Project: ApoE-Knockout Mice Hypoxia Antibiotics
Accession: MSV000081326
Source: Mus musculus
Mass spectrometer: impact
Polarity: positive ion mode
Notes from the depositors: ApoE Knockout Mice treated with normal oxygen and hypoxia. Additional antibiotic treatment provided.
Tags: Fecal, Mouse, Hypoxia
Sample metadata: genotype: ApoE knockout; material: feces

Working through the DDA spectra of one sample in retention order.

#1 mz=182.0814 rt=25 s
vs (above 70% of base peak) at m/z 91.0551 [C7H7+ (loss of C2H5NO3)],119.0487 [C8H7O+ (loss of CH5NO2)].
s (30-70%) at m/z 107.0497 [C7H7O+ (loss of C2H5NO2)],123.0436 [C7H7O2+ (loss of C2H5NO)],136.0746 [C8H10NO+ (loss of CH2O2)],95.0489 [C6H7O+ (loss of C3H5NO2)].
m (10-30%) at m/z 120.0529,108.0532.
w (below 10%) at m/z 93.0621,137.0831,81.0471,109.0256,168.9969,77.0274,82.0295,105.0311,147.0434,167.0267.
Assignment: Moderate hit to Tyrosine, NC(Cc1ccc(O)cc1)C(=O)O; C9H11NO3 as [M+H]+. The formula is firmer than the structure.

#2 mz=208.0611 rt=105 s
vs (above 70% of base peak) at m/z 162.0561 [C9H8NO2+ (loss of CH2O2)].
s (30-70%) at m/z 144.0454 [C9H6NO+ (loss of CH2O2 + H2O)],134.0589.
m (10-30%) at m/z 116.0485 [C8H6N+ (loss of C2H4O4)],120.0804 [C8H10N+ (loss of C2O4)],92.0432,164.0648.
w (below 10%) at m/z 146.0837,148.0391 [C8H6NO2+ (loss of C2H4O2)],175.1188,106.0647 [C7H8N+ (loss of C3H2O4)],145.0453,139.0932,149.0464,117.0516,135.0645,107.0721,91.0311.
Assignment: Composition C10H10NO4+; not identified further.

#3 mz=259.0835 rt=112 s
vs (above 70% of base peak) at m/z 188.0823 [C10H10N3O+ (loss of C2HNO2)],214.0618 [C11H8N3O2+ (loss of CH3NO)],232.0728 [C11H10N3O3+ (loss of HCN)].
s (30-70%) at m/z 259.0838 [C12H11N4O3+ precursor],170.0712 [C10H8N3+ (loss of C2H3NO3)].
m (10-30%) at m/z 189.0856,120.0773,216.0751,171.0761,215.0566 [C10H7N4O2+ (loss of C2H4O)],91.0551 [C7H7+ (loss of C5H4N4O3)],158.0729,116.0704,216.0514.
w (below 10%) at m/z 128.0503 [C9H6N+ (loss of C3H5N3O3)],119.0493 [C8H7O+ (loss of C4H4N4O2)],159.0559 [C9H7N2O+ (loss of C3H4N2O2)],106.0655 [C7H8N+ (loss of C5H3N3O3)].
Assignment: Likely formula C12H10N4O3 ([M+H]+, ion C12H11N4O3+).
Candidates for C12H10N4O3 [M+H]+, with the chance of each: 30% 11-hydroxylumichrome, Cc1cc2nc3[nH]c(=O)[nH]c(=O)c3nc2cc1CO; 6% 8-(hydroxymethyl)-7-methyl-1H-benzo[g]pteridine-2,4-dione, Cc1cc2nc3c(=O)[nH]c(=O)nc-3[nH]c2cc1CO (in silico); 64% other

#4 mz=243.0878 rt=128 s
vs (above 70% of base peak) at m/z 172.0874 [C10H10N3+ (loss of C2HNO2)],198.0669 [C11H8N3O+ (loss of CH3NO)].
s (30-70%) at m/z 216.0761 [C11H10N3O2+ (loss of HCN)],170.0723 [C10H8N3+ (loss of C2H3NO2)],145.0781,243.0885 [C12H11N4O2+ precursor].
m (10-30%) at m/z 130.0648 [C9H8N+ (loss of C3H3N3O2)],200.0822 [C11H10N3O+ (loss of HNCO)],157.0676,217.0843 [C11H11N3O2+•],190.0999.
w (below 10%) at m/z 118.0656 [C8H8N+ (loss of C4H3N3O2)],103.0537 [C8H7+ (loss of C4H4N4O2)],116.0500,128.0482,146.0787,173.0899,182.0724 [C11H8N3+ (loss of CH3NO2)].
Assignment: Neutral formula C12H10N4O2 ([M+H]+); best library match lumichrome, SMILES c12nc(O)nc(O)c1nc1cc(C)c(C)cc1n2.

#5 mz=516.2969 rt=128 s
vs (above 70% of base peak) at m/z 126.0220 [C2H8NO3S+],337.2513 [C24H33O+ (loss of C2H13NO6S)].
s (30-70%) at m/z 462.2664 [C26H40NO4S+ (loss of 3 H2O)],159.1171 [C12H15+],208.0641 [C7H14NO4S+],319.2422 [C24H31+ (loss of C2H15NO7S)].
m (10-30%) at m/z 355.2629 [C24H35O2+ (loss of C2H11NO5S)],161.1324 [C12H17+],199.1477 [C15H19+],463.2690,338.2556,480.2732,177.1280 [C12H17O+],147.1178 [C11H15+],213.1656,173.1336 [C13H17+],227.1432 [C16H19O+],145.1014 [C11H13+].
Assignment: Likely formula C26H45NO7S ([M+H]+, ion C26H46NO7S+).
Candidates for C26H45NO7S [M+H]+, with the chance of each: 30% taurohyocholic acid, CC(CCC(=O)NCCS(=O)(=O)O)C1CCC2C3C(O)C(O)C4CC(O)CCC4(C)C3CCC12C; 5% CC(CCC(=O)NCCS(=O)(=O)O)C1CCC2C3(O)CCC4CC(O)CCC4(C)C3CC(O)C12C; 3% CC(CCC(=O)NCCS(=O)(=O)O)C1CCC2C3CC(O)C4CC(O)CCC4(C)C3CC(O)C12C; 62% other

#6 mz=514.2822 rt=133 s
vs (above 70% of base peak) at m/z 126.0219 [C2H8NO3S+].
s (30-70%) at m/z 335.2351 [C24H31O+ (loss of C2H13NO6S)],157.1010 [C12H13+],208.0639 [C7H14NO4S+],353.2467 [C24H33O2+ (loss of C2H11NO5S)],159.1175 [C12H15+],147.1159 [C11H15+].
m (10-30%) at m/z 369.2415 [C24H33O3+ (loss of C2H11NO4S)],213.1644 [C16H21+],351.2299 [C24H31O2+ (loss of C2H13NO5S)],462.2641,145.1002 [C11H13+],243.1794 [C14H27OS+],333.2206 [C24H29O+ (loss of C2H15NO6S)],161.1336 [C12H17+],199.1462,337.2489,173.1298.
Assignment: Likely formula C26H43NO7S ([M+H]+, ion C26H44NO7S+). Class: Steroids and steroid derivatives.
Candidates for C26H43NO7S [M+H]+, with the chance of each: 10% CC(CCC(=O)NCCS(=O)(=O)O)C1CCC2C3C(OO)C=C4CC(O)CCC4(C)C3CCC12C (in silico); 3% CC(CCC(=O)NCCS(=O)(=O)O)C1CCC2(O)C3C(O)CC4CC(=O)CCC4(C)C3CCC12C (in silico); 3% CC(CCC(=O)NCCS(=O)(=O)O)C1CCC2C3C(O)C(O)C4CC(=O)CCC4(C)C3CCC12C (in silico); 84% other

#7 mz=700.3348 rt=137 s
vs (above 70% of base peak) at m/z 410.1734,180.1024 [C10H14NO2+].
s (30-70%) at m/z 287.1059,303.1700 [C17H23N2O3+],575.2507 [C28H39N4O7S+ (loss of C7H11NO)],285.1595.
m (10-30%) at m/z 411.1766,243.1487 [C15H19N2O+],285.0898,451.1769,576.2538,273.0902.
w (below 10%) at m/z 288.1083,412.1795,577.2593,304.1735,330.2154,398.1739.
Assignment: Likely formula C35H49N5O8S ([M+H]+, ion C35H50N5O8S+).
Candidates for C35H49N5O8S [M+H]+, with the chance of each: 6% CCC1=C(C)C(Cc2[nH]c(Cc3[nH]c(CC4NC(=O)C(C)=C4CC)c(C)c3CCC(=O)O)c(CCC(=O)NCCS(=O)(=O)O)c2C)NC1=O (in silico); 5% CCC1=C(C)C(Cc2[nH]c(Cc3[nH]c(CC4NC(=O)C(C)=C4CC)c(C)c3CCC(=O)NCCS(=O)(=O)O)c(CCC(=O)O)c2C)NC1=O (in silico); 89% other

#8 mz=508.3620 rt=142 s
vs (above 70% of base peak) at m/z 100.0758 [C5H10NO+].
s (30-70%) at m/z 355.2626.
m (10-30%) at m/z 337.2516,118.0860 [C5H12NO2+],472.3403 [C29H46NO4+ (loss of 2 H2O)],356.2651,413.2664 [C26H37O4+ (loss of C3H13NO2)],454.3332 [C29H44NO3+ (loss of 3 H2O)],373.2737 [C24H37O3+ (loss of C5H13NO3)],199.1481 [C15H19+],200.1283 [C10H18NO3+],147.1173 [C11H15+],119.0853 [C9H11+],101.0618,135.1180 [C10H15+],159.1163 [C12H15+],185.1337 [C14H17+],180.1023 [C10H14NO2+].
Assignment: Likely formula C29H49NO6 ([M+H]+, ion C29H50NO6+). Class: Steroids and steroid derivatives.

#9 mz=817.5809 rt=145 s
vs (above 70% of base peak) at m/z 373.2735 [C24H37O3+].
s (30-70%) at m/z 355.2625 [C24H35O2+].
m (10-30%) at m/z 374.2759,356.2669.
w (below 10%) at m/z 261.1848 [C17H25O2+],247.1692 [C16H23O2+],371.2564 [C24H35O3+],353.2459 [C24H33O2+],337.2509 [C24H33O+],375.2796,159.1179,389.2670,335.2349,207.1374,147.1172,161.1328,372.2597,259.1684.
Assignment: Composition C48H81O10+; not identified further. Class: Steroids and steroid derivatives.
Candidates for C24H40O5 [2M+H]+, with the chance of each: 30% cholic acid, CC(CCC(=O)O)C1CCC2C3C(O)CC4CC(O)CCC4(C)C3CC(O)C12C; 70% other

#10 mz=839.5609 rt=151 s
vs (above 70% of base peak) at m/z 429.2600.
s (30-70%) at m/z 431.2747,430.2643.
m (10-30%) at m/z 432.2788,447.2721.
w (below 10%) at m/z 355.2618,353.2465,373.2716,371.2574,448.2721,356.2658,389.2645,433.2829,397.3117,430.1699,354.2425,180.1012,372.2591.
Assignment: Composition C48H80NaO10+; not identified further.

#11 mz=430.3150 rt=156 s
vs (above 70% of base peak) at m/z 430.3146 [C23H44NO6+ precursor].
s (30-70%) at m/z 287.2214 [C16H31O4+ (loss of C7H13NO2)],85.0286 [C4H5O2+].
m (10-30%) at m/z 223.2062 [C15H27O+],144.1029 [C7H14NO2+],109.1009 [C8H13+],205.1954 [C15H25+],325.2361 [C19H33O4+ (loss of C4H11NO2)],135.1172 [C10H15+],173.1327 [C13H17+],159.1170 [C12H15+],288.2212,413.3034,251.1968,149.1327 [C11H17+],147.1180 [C11H15+],161.1320 [C12H17+],133.1013 [C10H13+].
Assignment: acylcarnitine; CAR 16:1;O2; C23H43NO6; [M+H]+.

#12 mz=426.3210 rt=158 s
vs (above 70% of base peak) at m/z 355.2629 [C24H35O2+ (loss of H9NO3)].
m (10-30%) at m/z 373.2732 [C24H37O3+ (loss of 2 H2O + NH3)],356.2656,147.1174 [C11H15+],161.1331 [C12H17+],247.1691,213.1640 [C16H21+],159.1179 [C12H15+],261.1857,337.2519 [C24H33O+ (loss of H11NO4)],145.1018 [C11H13+],245.1534.
w (below 10%) at m/z 207.1390,231.1735,133.1021 [C10H13+],107.0851 [C8H11+],199.1485 [C15H19+],374.2754.
Assignment: C24H40O5, [M+NH4]+: cholic acid or an isomer (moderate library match). CC(CCC(=O)O)C1CCC2C3C(O)CC4CC(O)CCC4(C)C3CC(O)C12C

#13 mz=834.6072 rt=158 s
vs (above 70% of base peak) at m/z 373.2741 [C24H37O3+].
s (30-70%) at m/z 355.2634 [C24H35O2+].
m (10-30%) at m/z 374.2769,426.3208 [C24H44NO5+],356.2664.
w (below 10%) at m/z 391.2830 [C24H39O4+],427.3236,375.2788.
Assignment: Composition C48H84NO10+; not identified further. Class: Steroids and steroid derivatives.

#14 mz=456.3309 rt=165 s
vs (above 70% of base peak) at m/z 456.3316 [C25H46NO6+ precursor].
s (30-70%) at m/z 277.2151 [C18H29O2+ (loss of C7H17NO4)],85.0283 [C4H5O2+].
m (10-30%) at m/z 121.1001 [C9H13+],144.1021 [C7H14NO2+],135.1161 [C10H15+],161.1360,147.1162 [C11H15+],231.2114 [C17H27+],133.1026.
w (below 10%) at m/z 379.2481 [C22H35O5+ (loss of C3H11NO)],177.1247,95.0848 [C7H11+],159.1161 [C12H15+],361.2345,278.2159,149.1329 [C11H17+],259.2036.
Assignment: Fragments are those of a acylcarnitine. Mass fits CAR 18:2;O2, C25H45NO6, as [M+H]+. Only the carbons, unsaturation and extra oxygens of the chain are known.

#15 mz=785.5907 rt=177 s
vs (above 70% of base peak) at m/z 357.2787 [C24H37O2+].
m (10-30%) at m/z 358.2812,339.2678 [C24H35O+].
w (below 10%) at m/z 355.2633 [C24H35O2+],373.2735 [C24H37O3+],375.2888 [C24H39O3+],261.1841 [C17H25O2+],135.1170,161.1334,243.2104,359.2842,147.1166,215.1796,340.2712,247.1698,175.1489,149.1328,321.2575.
Assignment: Composition C48H81O8+; not identified further.
Candidates for C24H40O4 [2M+H]+, with the chance of each: 30% Deoxycholic acid, CC(CCC(=O)O)C1CCC2C3CCC4CC(O)CCC4(C)C3CC(O)C12C; 13% ChenoDeoxyCholic acid, CC(CCC(=O)O)C1CCC2C3C(O)CC4CC(O)CCC4(C)C3CCC12C; 5% Hyodeoxycholic acid, CC(CCC(=O)O)C1CCC2C3CC(O)C4CC(O)CCC4(C)C3CCC12C; 4% CC(CCC(=O)O)C1CCC2C3CCC4CC(O)CCC4(C)C3C(O)CC12C; 3% 1beta,3alpha-Dihydroxy-5beta-cholan-24-oic Acid, CC(CCC(=O)O)C1CCC2C3CCC4CC(O)CC(O)C4(C)C3CCC12C; 45% other

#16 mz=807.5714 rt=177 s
vs (above 70% of base peak) at m/z 413.2659 [C24H38NaO4+].
s (30-70%) at m/z 414.2693.
m (10-30%) at m/z 415.2767.
w (below 10%) at m/z 431.2776,416.2812,432.2806.
Assignment: Composition C48H80NaO8+; not identified further. Class: Steroids and steroid derivatives.
Candidates for C24H40O4 [2M+Na]+, with the chance of each: 12% ChenoDeoxyCholic acid, CC(CCC(=O)O)C1CCC2C3C(O)CC4CC(O)CCC4(C)C3CCC12C; 9% Hyodeoxycholic acid, CC(CCC(=O)O)C1CCC2C3CC(O)C4CC(O)CCC4(C)C3CCC12C; 7% CC(CCC(=O)O)C1CCC2C3CCC4CC(O)CCC4(C)C3C(O)CC12C; 3% Isodeoxycholic acid, CC(CCC(=O)O)C1CCC2C3C(O)CC4CCCCC4(C)C3CC(O)C12C; 69% other

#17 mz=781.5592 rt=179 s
vs (above 70% of base peak) at m/z 355.2632 [C24H35O2+],373.2733 [C24H37O3+],309.2578 [C23H33+].
s (30-70%) at m/z 391.2838 [C24H39O4+].
m (10-30%) at m/z 374.2769,356.2660,337.2532 [C24H33O+],310.2618,392.2866.
w (below 10%) at m/z 338.2561,215.1804 [C16H23+],145.1010 [C11H13+],319.2432 [C24H31+],245.1557,357.2725,327.2690,149.1330,375.2788.
Assignment: Composition C48H77O8+; not identified further.

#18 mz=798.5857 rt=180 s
vs (above 70% of base peak) at m/z 391.2837 [C24H39O4+],373.2733 [C24H37O3+].
s (30-70%) at m/z 355.2630 [C24H35O2+].
m (10-30%) at m/z 413.2666 [C26H37O4+],309.2577 [C23H33+],392.2880,374.2762,337.2516 [C24H33O+],356.2658.
w (below 10%) at m/z 310.2616,375.2830,318.2989 [C18H40NO3+],390.2676,338.2584,245.1514,357.2736,393.2891,215.1800.
Assignment: Composition C48H80NO8+; not identified further. Another ion of the same compound would help confirm this.

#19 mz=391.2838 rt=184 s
vs (above 70% of base peak) at m/z 147.1164 [C11H15+],145.1010 [C11H13+],199.1495 [C15H19+ (loss of C9H20O4)].
s (30-70%) at m/z 325.2521 [C23H33O+ (loss of CH6O3)],213.1646 [C16H21+ (loss of C8H18O4)],159.1180 [C12H15+],355.2607,201.1623,133.1006 [C10H13+],161.1344,353.2484,211.1481 [C16H19+ (loss of C8H20O4)],107.0867 [C8H11+],135.1178 [C10H15+].
m (10-30%) at m/z 187.1504,326.2553,197.1328 [C15H17+ (loss of C9H22O4)],119.0847 [C9H11+].
Assignment: Composition C24H39O4+; not identified further. Co-elutes with 18, which gives this ion as a fragment: possibly formed in the source.

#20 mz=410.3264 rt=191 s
vs (above 70% of base peak) at m/z 357.2789 [C24H37O2+ (loss of 2 H2O + NH3)].
m (10-30%) at m/z 175.1488 [C13H19+],135.1170 [C10H15+],215.1798 [C16H23+ (loss of C8H21NO4)],358.2819,121.1010 [C9H13+],247.1706,147.1176 [C11H15+],161.1334 [C12H17+],149.1325 [C11H17+],181.1237 [C11H17O2+],189.1651 [C14H21+],105.0698 [C8H9+],187.1491 [C14H19+],163.1482 [C12H19+],261.1839,201.1633 [C15H21+],195.1381 [C12H19O2+].
Assignment: Composition C24H44NO4+; not identified further. Class: Steroids and steroid derivatives.

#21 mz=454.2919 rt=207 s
vs (above 70% of base peak) at m/z 313.2737 [C19H37O3+ (loss of C2H8NO4P)].
m (10-30%) at m/z 314.2758,282.2763,109.1010 [C8H13+],311.2535,383.3299,257.2452.
w (below 10%) at m/z 221.2257 [C16H29+],385.3377,103.0770,275.2603,198.0575,239.2362 [C16H31O+],125.0972 [C8H13O+],240.2454,276.2629,315.2842,95.0707.
Assignment: LPE 16:0, C21H44NO7P, [M+H]+; lysophosphatidylethanolamine by its class-specific fragments.

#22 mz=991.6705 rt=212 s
vs (above 70% of base peak) at m/z 184.0744 [C5H15NO4P+],496.3398.
m (10-30%) at m/z 497.3426.
w (below 10%) at m/z 991.6701 [C48H101N2O14P2+ precursor],104.1070 [C5H14NO+],185.0771,478.3288,498.3452.
Assignment: Composition C48H101N2O14P2+; not identified further.

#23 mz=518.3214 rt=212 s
vs (above 70% of base peak) at m/z 184.0741,459.2480 [C21H41NaO7P+ (loss of C3H9N)],146.9825 [C2H5NaO4P+],313.2739 [C19H37O3+].
s (30-70%) at m/z 104.1071 [C5H14NO+].
m (10-30%) at m/z 460.2516,518.3207 [C24H50NNaO7P+ precursor].
w (below 10%) at m/z 314.2764,86.0961 [C5H12N+],125.0005,105.1104,164.9934 [C2H7NaO5P+],315.2764,185.0782,240.0982,109.1023,123.1186,257.2469.
Assignment: Composition C24H50NNaO7P+; not identified further.

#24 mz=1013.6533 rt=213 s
vs (above 70% of base peak) at m/z 518.3208.
s (30-70%) at m/z 459.2481.
m (10-30%) at m/z 519.3240,104.1072 [C5H14NO+],1013.6503 [C48H100N2NaO14P2+ precursor].
w (below 10%) at m/z 460.2508,496.3398,520.3336,184.0738,146.9829,510.3535.
Assignment: Composition C48H100N2NaO14P2+; not identified further.

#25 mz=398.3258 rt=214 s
vs (above 70% of base peak) at m/z 398.3239 [C23H44NO4+ precursor],85.0276 [C4H5O2+].
m (10-30%) at m/z 144.1022 [C7H14NO2+],135.1184,339.2535 [C20H35O4+ (loss of C3H9N)],343.1825,93.0698 [C7H9+],149.1330 [C11H17+],237.2196,175.1503,86.0326,164.1542,283.1833,340.2545.
w (below 10%) at m/z 121.1033,354.8600,124.9977,146.0642.
Assignment: CAR 16:1, C23H43NO4, [M+H]+; acylcarnitine by its class-specific fragments.

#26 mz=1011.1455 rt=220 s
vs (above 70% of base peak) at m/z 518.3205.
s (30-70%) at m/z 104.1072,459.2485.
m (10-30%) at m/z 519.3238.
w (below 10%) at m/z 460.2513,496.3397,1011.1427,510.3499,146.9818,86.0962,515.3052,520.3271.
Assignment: No confident match or formula.

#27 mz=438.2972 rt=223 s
vs (above 70% of base peak) at m/z 266.2838 [C18H36N+ (loss of C3H9O6P)].
m (10-30%) at m/z 284.2959 [C18H38NO+ (loss of C3H7O5P)],267.2869.
w (below 10%) at m/z 155.0112 [C3H8O5P+],285.2973,438.3030 [C21H45NO6P+ precursor],364.2613 [C18H39NO4P+ (loss of C3H6O2)],268.2925,420.2827,158.0921,84.0789.
Assignment: Level 3: C21H44NO6P | [M+H]+ | LPE O-16:1 or isomer.

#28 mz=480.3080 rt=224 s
vs (above 70% of base peak) at m/z 184.0745,339.2893 [C21H39O3+ (loss of C2H8NO4P)].
s (30-70%) at m/z 104.1069 [C5H14NO+].
m (10-30%) at m/z 340.2944,308.2943 [C20H38NO+ (loss of C3H9O6P)],124.9990 [C2H6O4P+],86.0977.
w (below 10%) at m/z 149.0960 [C10H13O+],121.1009 [C9H13+],240.0956,109.1005 [C8H13+],165.0899,186.0798,135.1153,155.0132,313.2747 [C19H37O3+ (loss of C4H10NO4P)],97.1017 [C7H13+],309.2943.
Assignment: Composition C23H47NO7P+; not identified further.

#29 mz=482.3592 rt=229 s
vs (above 70% of base peak) at m/z 184.0742 [C5H15NO4P+],104.1069 [C5H14NO+].
s (30-70%) at m/z 125.0003 [C2H6O4P+].
m (10-30%) at m/z 482.3593 [C24H53NO6P+ precursor],86.0960 [C5H12N+],181.0266,480.3442,339.2891.
w (below 10%) at m/z 185.0768,240.0988,313.2757,98.9852 [H4O4P+],166.0632 [C5H13NO3P+],308.2961,340.2867,105.1096,126.0042,186.0797.
Assignment: Level 3: C24H52NO6P | [M+H]+ | LPC O-16:0 or isomer.
